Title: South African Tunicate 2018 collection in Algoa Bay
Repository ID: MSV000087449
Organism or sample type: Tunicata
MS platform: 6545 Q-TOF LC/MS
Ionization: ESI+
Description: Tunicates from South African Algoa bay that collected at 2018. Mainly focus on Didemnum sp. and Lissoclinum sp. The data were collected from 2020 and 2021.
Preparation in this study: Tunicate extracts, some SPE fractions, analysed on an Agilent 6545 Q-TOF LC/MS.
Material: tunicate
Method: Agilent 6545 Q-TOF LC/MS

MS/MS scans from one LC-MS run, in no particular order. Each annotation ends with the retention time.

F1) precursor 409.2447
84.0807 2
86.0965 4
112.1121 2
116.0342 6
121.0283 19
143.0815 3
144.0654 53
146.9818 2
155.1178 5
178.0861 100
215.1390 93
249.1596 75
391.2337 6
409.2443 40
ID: Ion C20H33N4O5+, likely [M+H]+ of C20H32N4O5; structure open. Likely class: Benzene and substituted derivatives. tR 0.5 min.
Fragment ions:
- m/z 409.2443 C20H33N4O5+ precursor
- m/z 391.2337 C20H31N4O4+
- m/z 249.1596 C14H21N2O2+
- m/z 215.1390 C10H19N2O3+
- m/z 178.0861 C10H12NO2+
- m/z 155.1178 C8H15N2O+
- m/z 144.0654 C6H10NO3+
- m/z 121.0283 C7H5O2+
- m/z 116.0342 C4H6NO3+
- m/z 86.0965 C5H12N+

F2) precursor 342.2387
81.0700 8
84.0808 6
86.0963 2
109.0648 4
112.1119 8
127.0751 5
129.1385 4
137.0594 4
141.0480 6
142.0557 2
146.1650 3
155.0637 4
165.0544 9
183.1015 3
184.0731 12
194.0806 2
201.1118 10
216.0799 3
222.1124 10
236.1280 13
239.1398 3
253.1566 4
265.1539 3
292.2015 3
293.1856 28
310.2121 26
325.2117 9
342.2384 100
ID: Formula C17H31N3O4 ([M+H]+), rings plus double bonds: 4. No structure assigned. tR 0.7 min.
Fragment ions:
- m/z 342.2384 C17H32N3O4+ precursor
- m/z 325.2117 C17H29N2O4+
- m/z 310.2121 C16H28N3O3+
- m/z 293.1856 C16H25N2O3+
- m/z 292.2015 C16H26N3O2+
- m/z 265.1539 C14H21N2O3+
- m/z 239.1398 C12H19N2O3+
- m/z 201.1118 C10H17O4+
- m/z 183.1015 C10H15O3+
- m/z 165.0544 C9H9O3+
- m/z 146.1650 C7H20N3+
- m/z 137.0594 C8H9O2+
- m/z 129.1385 C7H17N2+
- m/z 127.0751 C7H11O2+
- m/z 112.1119 C7H14N+
- m/z 109.0648 C7H9O+
- m/z 86.0963 C5H12N+
- m/z 84.0808 C5H10N+
- m/z 81.0700 C6H9+

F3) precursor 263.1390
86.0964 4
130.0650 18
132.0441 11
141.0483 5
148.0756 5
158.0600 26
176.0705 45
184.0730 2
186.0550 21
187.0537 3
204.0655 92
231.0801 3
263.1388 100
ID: The ion is C14H19N2O3+. tR 0.6 min.
Fragment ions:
- m/z 263.1388 C14H19N2O3+ precursor
- m/z 204.0655 C11H10NO3+
- m/z 186.0550 C11H8NO2+
- m/z 176.0705 C10H10NO2+
- m/z 158.0600 C10H8NO+
- m/z 148.0756 C9H10NO+
- m/z 132.0441 C8H6NO+
- m/z 130.0650 C9H8N+

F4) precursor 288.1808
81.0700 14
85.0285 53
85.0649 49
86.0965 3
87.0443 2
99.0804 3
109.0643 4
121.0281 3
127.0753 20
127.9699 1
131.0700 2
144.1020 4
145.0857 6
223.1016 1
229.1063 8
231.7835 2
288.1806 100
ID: [M+H]+ of CAR 7:1;O, C14H25NO5 (rule-based lipid annotation). tR 0.9 min.
Fragment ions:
- m/z 288.1806 C14H26NO5+ precursor
- m/z 229.1063 C11H17O5+
- m/z 145.0857 C7H13O3+
- m/z 144.1020 C7H14NO2+
- m/z 127.0753 C7H11O2+
- m/z 121.0281 C7H5O2+
- m/z 109.0643 C7H9O+
- m/z 99.0804 C6H11O+
- m/z 87.0443 C4H7O2+
- m/z 86.0965 C5H12N+
- m/z 85.0649 C5H9O+
- m/z 85.0285 C4H5O2+
- m/z 81.0700 C6H9+

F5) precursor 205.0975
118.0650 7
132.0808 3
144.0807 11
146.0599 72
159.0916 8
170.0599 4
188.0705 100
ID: Level 2: Tryptophan | C11H12N2O2 | [M+H]+ | NC(Cc1c[nH]c2ccccc12)C(=O)O Could also be O=C(O)CNCc1c[nH]c2ccccc12. (Organoheterocyclic compounds / Indoles and derivatives). tR 1.0 min.
Fragment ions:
- m/z 188.0705 C11H10NO2+
- m/z 170.0599 C11H8NO+
- m/z 159.0916 C10H11N2+
- m/z 146.0599 C9H8NO+
- m/z 144.0807 C10H10N+
- m/z 132.0808 C9H10N+
- m/z 118.0650 C8H8N+

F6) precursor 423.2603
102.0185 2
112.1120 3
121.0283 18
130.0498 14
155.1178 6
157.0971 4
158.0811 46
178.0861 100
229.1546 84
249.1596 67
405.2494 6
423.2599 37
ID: Ion C21H35N4O5+, likely [M+H]+ of C21H34N4O5; structure open. Likely class: Benzene and substituted derivatives. tR 0.6 min.
Fragment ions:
- m/z 423.2599 C21H35N4O5+ precursor
- m/z 405.2494 C21H33N4O4+
- m/z 249.1596 C14H21N2O2+
- m/z 229.1546 C11H21N2O3+
- m/z 178.0861 C10H12NO2+
- m/z 158.0811 C7H12NO3+
- m/z 155.1178 C8H15N2O+
- m/z 130.0498 C5H8NO3+
- m/z 121.0283 C7H5O2+
Candidates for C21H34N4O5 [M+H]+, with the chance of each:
- O=C(O)CCC(=O)NCCCNCCCCNCCCNC(=O)c1ccc(O)cc1 (in silico), p=0.20
- not listed, p=0.80

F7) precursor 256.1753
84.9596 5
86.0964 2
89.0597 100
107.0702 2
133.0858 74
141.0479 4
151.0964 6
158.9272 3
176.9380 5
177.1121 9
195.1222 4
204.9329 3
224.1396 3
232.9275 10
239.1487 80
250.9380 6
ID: Best structure, with high confidence: pentaethylene glycol, OCCOCCOCCOCCOCCO (C10H22O6, [M+NH4]+). Likely class: Organooxygen compounds. tR 0.7 min.
Fragment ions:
- m/z 239.1487 C10H23O6+
- m/z 195.1222 C8H19O5+
- m/z 177.1121 C8H17O4+
- m/z 151.0964 C6H15O4+
- m/z 133.0858 C6H13O3+
- m/z 89.0597 C4H9O2+
Candidates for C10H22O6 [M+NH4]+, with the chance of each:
- pentaethylene glycol, OCCOCCOCCOCCOCCO, p=0.90
- not listed, p=0.10

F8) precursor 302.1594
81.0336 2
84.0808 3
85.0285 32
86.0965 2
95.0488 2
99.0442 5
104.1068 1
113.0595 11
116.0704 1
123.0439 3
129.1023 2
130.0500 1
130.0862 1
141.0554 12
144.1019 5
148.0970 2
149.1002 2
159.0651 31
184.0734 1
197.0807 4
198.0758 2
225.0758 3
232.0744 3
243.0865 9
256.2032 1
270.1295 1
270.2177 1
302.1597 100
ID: acylcarnitine; CAR 7:2;O2; C14H23NO6; [M+H]+. Only the carbons, unsaturation and extra oxygens of the chain are known. tR 0.6 min.
Fragment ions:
- m/z 302.1597 C14H24NO6+ precursor
- m/z 243.0865 C11H15O6+
- m/z 225.0758 C11H13O5+
- m/z 198.0758 C9H12NO4+
- m/z 197.0807 C10H13O4+
- m/z 159.0651 C7H11O4+
- m/z 148.0970 C6H14NO3+
- m/z 144.1019 C7H14NO2+
- m/z 141.0554 C7H9O3+
- m/z 130.0862 C6H12NO2+
- m/z 123.0439 C7H7O2+
- m/z 113.0595 C6H9O2+
- m/z 99.0442 C5H7O2+
- m/z 95.0488 C6H7O+
- m/z 86.0965 C5H12N+
- m/z 85.0285 C4H5O2+
- m/z 84.0808 C5H10N+
- m/z 81.0336 C5H5O+

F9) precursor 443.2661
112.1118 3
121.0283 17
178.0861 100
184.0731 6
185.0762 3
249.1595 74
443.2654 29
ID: Ion C24H35N4O4+, likely [M+H]+ of C24H34N4O4; structure open. Likely class: Benzene and substituted derivatives. tR 1.2 min.
Fragment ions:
- m/z 443.2654 C24H35N4O4+ precursor
- m/z 249.1595 C14H21N2O2+
- m/z 178.0861 C10H12NO2+
- m/z 121.0283 C7H5O2+
Candidates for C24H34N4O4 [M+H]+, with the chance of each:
- O=C(NCCCNCCCCNCCCNC(=O)c1ccccc1O)c1ccccc1O, p=0.23
- O=C(NCCCNCCCCNCCCNC(=O)c1ccc(O)cc1)c1ccc(O)cc1 (in silico), p=0.09
- not listed, p=0.68

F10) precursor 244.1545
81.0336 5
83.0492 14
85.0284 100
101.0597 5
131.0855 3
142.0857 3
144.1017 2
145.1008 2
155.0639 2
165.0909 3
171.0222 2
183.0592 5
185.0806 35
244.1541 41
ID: [M]+ of CAR 5:1, C12H22NO4; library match, given at the level the spectrum supports. Class: acylcarnitine. tR 1.2 min.
Fragment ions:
- m/z 244.1541 C12H22NO4+ precursor
- m/z 185.0806 C9H13O4+
- m/z 144.1017 C7H14NO2+
- m/z 101.0597 C5H9O2+
- m/z 85.0284 C4H5O2+
- m/z 83.0492 C5H7O+

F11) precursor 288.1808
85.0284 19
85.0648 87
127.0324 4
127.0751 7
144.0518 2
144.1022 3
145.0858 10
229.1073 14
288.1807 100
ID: The ion is C14H26NO5+. tR 1.5 min.
Fragment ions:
- m/z 288.1807 C14H26NO5+ precursor
- m/z 229.1073 C11H17O5+
- m/z 145.0858 C7H13O3+
- m/z 127.0751 C7H11O2+
- m/z 85.0648 C5H9O+
- m/z 85.0284 C4H5O2+

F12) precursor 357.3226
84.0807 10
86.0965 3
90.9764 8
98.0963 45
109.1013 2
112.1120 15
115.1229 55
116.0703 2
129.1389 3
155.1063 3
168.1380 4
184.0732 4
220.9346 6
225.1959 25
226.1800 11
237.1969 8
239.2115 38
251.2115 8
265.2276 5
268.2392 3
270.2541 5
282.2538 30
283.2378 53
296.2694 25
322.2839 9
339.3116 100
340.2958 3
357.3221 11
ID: Best ion formula, uncertain: C19H41N4O2+. tR 1.0 min.
Fragment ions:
- m/z 357.3221 C19H41N4O2+ precursor
- m/z 339.3116 C19H39N4O+
- m/z 322.2839 C19H36N3O+
- m/z 296.2694 C17H34N3O+
- m/z 283.2378 C16H31N2O2+
- m/z 282.2538 C16H32N3O+
- m/z 270.2541 C15H32N3O+
- m/z 265.2276 C16H29N2O+
- m/z 239.2115 C14H27N2O+
- m/z 226.1800 C13H24NO2+
- m/z 225.1959 C13H25N2O+
- m/z 115.1229 C6H15N2+
- m/z 112.1120 C7H14N+
- m/z 98.0963 C6H12N+
- m/z 84.0807 C5H10N+
